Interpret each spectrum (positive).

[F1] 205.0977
strong (>30%): 188.071 [C11H10NO2+ loss of NH3]
medium (5-30%): 118.066 [C8H8N+ loss of C3H5NO2] 132.082 [C9H10N+ loss of C2H3NO2] 144.081 [C10H10N+ loss of CH3NO2] 146.060 [C9H8NO+ loss of C2H5NO] 170.061 189.073 205.098 [C11H13N2O2+ precursor]
weak (<5%): 84.960 143.072 145.083 147.062 159.092 [C10H11N2+ loss of CH2O2] 171.064
Interpretation: Neutral formula C11H12N2O2 ([M+H]+); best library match Tryptophan, SMILES NC(Cc1c[nH]c2ccccc12)C(=O)O. The spectrum does not separate it from O=C(O)CNCc1c[nH]c2ccccc12. Observed at 1.2 min.

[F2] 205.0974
strong (>30%): 188.071 [C11H10NO2+ loss of NH3]
medium (5-30%): 118.066 [C8H8N+ loss of C3H5NO2] 144.081 [C10H10N+ loss of CH3NO2] 146.061 [C9H8NO+ loss of C2H5NO] 189.076 205.098 [C11H13N2O2+ precursor]
weak (<5%): 84.959 132.081 [C9H10N+ loss of C2H3NO2] 143.072 159.092 [C10H11N2+ loss of CH2O2] 170.058
Interpretation: Level 2: Tryptophan | C11H12N2O2 | [M+H]+ | NC(Cc1c[nH]c2ccccc12)C(=O)O The spectrum does not separate it from O=C(O)CNCc1c[nH]c2ccccc12. Observed at 0.7 min.

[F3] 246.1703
strong (>30%): 85.028 [C4H5O2+] 246.169 [C12H24NO4+ precursor]
medium (5-30%): 85.066 [C5H9O+] 86.031 98.988 103.076 118.065 [C8H8N+] 131.950 138.065 139.039 144.960 146.060 147.066 [C6H11O4+ loss of C6H13N] 169.017 169.085 [C9H13O3+ loss of C3H11NO] 175.994 177.066 181.947 183.104 187.096 [C9H15O4+ loss of C3H9N] 188.077 189.098 199.099 201.023 203.057 210.051
weak (<5%): 144.087 159.052
Interpretation: Ion formula C12H24NO4+; adduct and structure open. Confidence 0.99. Observed at 2.4 min.

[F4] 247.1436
strong (>30%): 85.027 188.070 [C11H10NO2+ loss of C3H9N]
medium (5-30%): 84.960 97.065 [C6H9O+] 118.067 144.082 145.086 146.060 [C9H8NO+] 160.079 171.036 177.978 191.037 238.093 247.147 [C14H19N2O2+ precursor]
weak (<5%): 85.063 95.088 117.073 141.960 144.992 159.970 163.004 163.975 169.094 187.087 [C11H11N2O+ loss of C3H8O] 197.036 205.090 229.096 238.164
Interpretation: Ion formula C14H19N2O2+; adduct and structure open. Confidence 0.90. Observed at 2.2 min.

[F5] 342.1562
strong (>30%): 110.070 [C5H8N3+] 342.157 [C17H20N5O3+ precursor]
medium (5-30%): 84.044 [C4H6NO+] 111.076 138.067 [C6H8N3O+] 146.063 156.075 169.077 [C11H9N2+] 194.084 205.101 235.978 279.124 [C16H15N4O+ loss of CH5NO2] 324.149 325.145
weak (<5%): 83.062 93.072 126.970 134.097 159.091 [C10H11N2+] 163.001 168.091 216.047 246.957 251.128 [C15H15N4+ loss of C2H5NO3] 256.860 265.082 288.813 296.164
Interpretation: Ion formula C17H20N5O3+; adduct and structure open. Confidence 0.99. Observed at 1.5 min.

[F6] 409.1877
strong (>30%): 188.071 [C11H10NO2+] 205.097 [C11H13N2O2+]
medium (5-30%): 132.080 [C9H10N+] 144.081 [C10H10N+] 146.059 [C7H6N4+•] 189.073 206.098
weak (<5%): 115.053 118.067 159.089 170.063 205.053 227.077
Interpretation: Ion formula C22H25N4O4+; adduct and structure open. Confidence 0.99. Observed at 1.9 min.

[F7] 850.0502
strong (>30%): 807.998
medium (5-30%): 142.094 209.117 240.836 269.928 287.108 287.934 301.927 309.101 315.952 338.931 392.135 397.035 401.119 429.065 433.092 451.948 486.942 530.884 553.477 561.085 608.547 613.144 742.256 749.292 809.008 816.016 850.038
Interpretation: No confident match or formula. Observed at 2.5 min.

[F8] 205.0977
strong (>30%): 188.071 [C11H10NO2+ loss of NH3]
medium (5-30%): 118.064 144.080 [C10H10N+ loss of CH3NO2] 146.059 [C9H8NO+ loss of C2H5NO] 159.092 [C10H11N2+ loss of CH2O2] 189.074 205.097 [C11H13N2O2+ precursor]
weak (<5%): 84.962 132.079 142.064 147.064 170.056
Interpretation: [M+H]+, C11H12N2O2, NC(Cc1c[nH]c2ccccc12)C(=O)O, Tryptophan [level 2] Alternative with the same formula: O=C(O)CNCc1c[nH]c2ccccc12. Observed at 1.2 min.

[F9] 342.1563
strong (>30%): 110.071 [C5H8N3+] 342.157 [C17H20N5O3+ precursor]
medium (5-30%): 111.077 138.068 [C8H10O2+•] 169.080 296.156 324.145 [C17H18N5O2+ loss of H2O]
weak (<5%): 130.061 156.077 [C6H10N3O2+] 157.084 158.080 181.944 205.095 212.032 212.141 325.121 325.151
Interpretation: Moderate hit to His Trp from METLIN, NC(Cc1c[nH]cn1)C(=O)NC(Cc1c[nH]c2ccccc12)C(=O)O; C17H19N5O3 as [M+H]+. The formula is firmer than the structure. Observed at 1.5 min.

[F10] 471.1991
strong (>30%): 110.071 [C5H8N3+] 471.200 [C22H27N6O6+ precursor]
medium (5-30%): 130.062 132.080 [C9H10N+] 159.092 [C10H11N2+] 165.079 [C9H11NO2+•] 169.077 [C11H9N2+] 170.060 [C11H8NO+] 195.084 296.150 297.158 [C16H19N5O+•] 317.114 [C16H17N2O5+] 324.147 334.142
weak (<5%): 138.073 144.085 181.072 [C7H9N4O2+] 203.066 [C7H11N2O5+] 234.102 [C15H12N3+] 251.003 251.127 [C14H19O4+] 279.127 288.118 [C11H18N3O6+] 305.033 318.124 [C19H16N3O2+] 325.147 411.048 436.179
Interpretation: Likely formula C22H26N6O6 ([M+H]+, ion C22H27N6O6+). Confidence 0.96. Observed at 1.9 min.
Candidates for C22H26N6O6 [M+H]+, with the chance of each: NC(Cc1cnc[nH]1)C(=O)NC(Cc1c[nH]c2ccccc12)C(=O)NC(CCC(=O)O)C(=O)O 0.49 | NC(Cc1c[nH]c2ccccc12)C(=O)NC(Cc1cnc[nH]1)C(=O)NC(CCC(=O)O)C(=O)O 0.16 | something else 0.35

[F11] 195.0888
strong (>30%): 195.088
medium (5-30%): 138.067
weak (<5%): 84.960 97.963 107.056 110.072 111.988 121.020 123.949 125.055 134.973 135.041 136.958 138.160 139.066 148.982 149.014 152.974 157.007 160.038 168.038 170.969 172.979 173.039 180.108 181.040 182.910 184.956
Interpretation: Unassigned. Observed at 2.3 min.

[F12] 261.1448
strong (>30%): 86.096 [C5H12N+] 132.102 [C6H14NO2+] 261.144 [C11H21N2O5+ precursor]
medium (5-30%): 84.045 [C4H6NO+] 130.050 [C5H8NO3+] 133.104 142.048 198.114 244.117
weak (<5%): 85.048 148.056 149.016 169.088 203.052 243.140 245.120
Interpretation: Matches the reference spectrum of gamma-Glutamylleucine. Formula C11H20N2O5, ion [M+H]+, structure CC(C)CC(N=C(O)CCC(N)C(=O)O)C(=O)O. No standard was run, so an isomer is possible. Observed at 2.1 min.

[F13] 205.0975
strong (>30%): 146.060 [C9H8NO+ loss of C2H5NO] 188.071 [C11H10NO2+ loss of NH3]
medium (5-30%): 118.064 [C8H8N+ loss of C3H5NO2] 144.080 [C10H10N+ loss of CH3NO2] 159.091 [C10H11N2+ loss of CH2O2] 189.074 205.101
weak (<5%): 115.054 [C9H7+ loss of C2H6N2O2] 117.061 130.066 [C9H8N+ loss of C2H5NO2] 132.081 [C9H10N+ loss of C2H3NO2] 142.065 [C10H8N+ loss of CH5NO2] 143.073 147.062 170.059
Interpretation: Putatively Tryptophan (C11H12N2O2, [M+H]+): c1cccc2[nH]cc(CC(N)C(=O)O)c12 Could also be O=C(O)CNCc1c[nH]c2ccccc12. Observed at 1.7 min.

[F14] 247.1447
strong (>30%): 85.029 [C4H5O2+] 118.065 [C8H8N+] 146.060 [C9H8NO+] 187.095 188.071 [C11H10NO2+ loss of C3H9N]
medium (5-30%): 86.098 86.990 97.969 98.988 125.984 137.061 141.959 142.066 [C10H8N+] 143.077 144.080 [C10H10N+] 144.105 144.992 145.084 153.055 154.967 159.116 [C12H15+ loss of C2H4N2O2] 169.088 170.089 188.099 189.075 207.036 219.081 247.145 [C14H19N2O2+ precursor]
Interpretation: Ion formula C14H19N2O2+; adduct and structure open. Confidence 0.97. Observed at 2.2 min.

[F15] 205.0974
strong (>30%): 188.071 [C11H10NO2+ loss of NH3]
medium (5-30%): 118.065 [C8H8N+ loss of C3H5NO2] 146.061 189.075 205.099 [C11H13N2O2+ precursor]
weak (<5%): 132.081 [C9H10N+ loss of C2H3NO2] 142.064 144.082 159.091 [C10H11N2+ loss of CH2O2]
Interpretation: [M+H]+ of Tryptophan (C11H12N2O2); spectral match. NC(Cc1c[nH]c2ccccc12)C(=O)O The isomer O=C(O)CNCc1c[nH]c2ccccc12 fits about as well. Observed at 0.7 min.

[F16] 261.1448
strong (>30%): 86.096 [C5H12N+] 132.102 [C6H14NO2+] 261.145 [C11H21N2O5+ precursor]
medium (5-30%): 84.044 [C4H6NO+] 130.051 [C5H8NO3+] 133.107 198.113 [C10H16NO3+ loss of CH5NO2] 244.117 [C11H18NO5+ loss of NH3]
weak (<5%): 85.047 86.059 87.099 142.048 245.123
Interpretation: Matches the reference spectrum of gamma-Glutamylleucine. Formula C11H20N2O5, ion [M+H]+, structure C(C(C)C)C(N=C(O)CCC(N)C(=O)O)C(=O)O. Isomers are not excluded. Observed at 2.2 min.

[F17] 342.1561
strong (>30%): 110.071 [C5H8N3+] 342.156 [C17H20N5O3+ precursor]
medium (5-30%): 111.076 138.067 [C8H10O2+•] 156.077 [C6H10N3O2+] 188.072 296.152 [C16H18N5O+ loss of CH2O2] 324.148
weak (<5%): 83.059 93.044 146.061 159.089 195.089 205.095 209.090 224.115 263.237
Interpretation: C17H19N5O3, [M+H]+: His Trp from METLIN or an isomer (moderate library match). NC(Cc1c[nH]cn1)C(=O)NC(Cc1c[nH]c2ccccc12)C(=O)O. Observed at 1.6 min.

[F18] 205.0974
strong (>30%): 146.060 [C9H8NO+ loss of C2H5NO] 188.071 [C11H10NO2+ loss of NH3]
medium (5-30%): 118.065 [C8H8N+ loss of C3H5NO2] 144.080 [C10H10N+ loss of CH3NO2] 159.092 [C10H11N2+ loss of CH2O2] 189.075 205.097 [C11H13N2O2+ precursor]
weak (<5%): 117.061 130.065 [C9H8N+ loss of C2H5NO2] 132.080 [C9H10N+ loss of C2H3NO2] 143.074 147.061
Interpretation: C11H12N2O2, seen as [M+H]+. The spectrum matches Tryptophan, c1cccc2[nH]cc(CC(N)C(=O)O)c12 (MSI level 2). Ambiguous: O=C(O)CNCc1c[nH]c2ccccc12 fits too. Observed at 1.7 min.

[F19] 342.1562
strong (>30%): 110.072 [C5H8N3+ histidine immonium] 342.157 [C17H20N5O3+ precursor]
medium (5-30%): 83.059 138.066 [C6H8N3O+ (piece *C(=O)C(N)Cc1c[nH]cn1)] 156.077 [C6H10N3O2+] 159.092 [C10H11N2+ tryptophan immonium] 296.153 324.145 [C17H18N5O2+ loss of H2O]
weak (<5%): 111.074 169.078 188.070 [C11H10NO2+ (piece *C(Cc1c[nH]c2ccccc12)C(=O)O)] 195.087 [C8H11N4O2+] 205.096 325.153
Interpretation: [M+H]+, C17H19N5O3, [nH]1cnc(CC(N)C(=O)NC(Cc2c[nH]c3ccccc23)C(=O)O)c1, His Trp from METLIN [level 2]. Observed at 1.7 min.

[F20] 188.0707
strong (>30%): 146.059 [C9H8NO+ loss of C2H2O] 188.071 [C11H10NO2+ precursor]
medium (5-30%): 84.959 118.065 [C8H8N+ loss of C3H2O2] 119.068 125.985 143.071 144.079 146.034 147.063 170.059 [C11H8NO+ loss of H2O] 179.023
weak (<5%): 83.033 90.951 95.934 109.905 116.061 117.878 117.963 126.948 134.942 137.032 141.960 143.053 143.960 144.048 155.035 181.981
Interpretation: Ion formula C11H10NO2+; adduct and structure open. Confidence 1.00. Observed at 1.1 min.

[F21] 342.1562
strong (>30%): 110.071 [C5H8N3+ histidine immonium] 342.157 [C17H20N5O3+ precursor]
medium (5-30%): 111.074 138.066 [C6H8N3O+ (piece *C(=O)C(N)Cc1c[nH]cn1)] 156.076 [C6H10N3O2+] 169.075 188.073 205.097 [C11H13N2O2+ (piece *NC(Cc1c[nH]c2ccccc12)C(=O)O)] 296.153 324.145 [C17H18N5O2+ loss of H2O]
weak (<5%): 93.045 146.059 157.079 159.091 [C10H11N2+ tryptophan immonium] 195.089
Interpretation: C17H19N5O3, seen as [M+H]+. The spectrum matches His Trp from METLIN, NC(Cc1c[nH]cn1)C(=O)NC(Cc1c[nH]c2ccccc12)C(=O)O (MSI level 2). Observed at 1.6 min.

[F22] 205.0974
strong (>30%): 146.060 [C9H8NO+ loss of C2H5NO] 188.071 [C11H10NO2+ loss of NH3]
medium (5-30%): 118.065 [C8H8N+ loss of C3H5NO2] 144.080 159.092 [C10H11N2+ loss of CH2O2] 189.075 205.097 [C11H13N2O2+ precursor]
weak (<5%): 115.054 [C9H7+ loss of C2H6N2O2] 130.067 132.082 [C9H10N+ loss of C2H3NO2] 143.071 147.064 170.062
Interpretation: Tryptophan, C11H12N2O2, [M+H]+, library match (level 2). SMILES NC(Cc1c[nH]c2ccccc12)C(=O)O Ambiguous: O=C(O)CNCc1c[nH]c2ccccc12 fits too. Observed at 1.6 min.

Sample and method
Organism or sample type: Homo sapiens
MS platform: maXis 4G
Preparation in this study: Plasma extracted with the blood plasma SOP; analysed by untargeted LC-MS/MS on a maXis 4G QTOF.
Material: blood plasma
Clinical group: healthy
Study: Nobel twin study blood plasma
MassIVE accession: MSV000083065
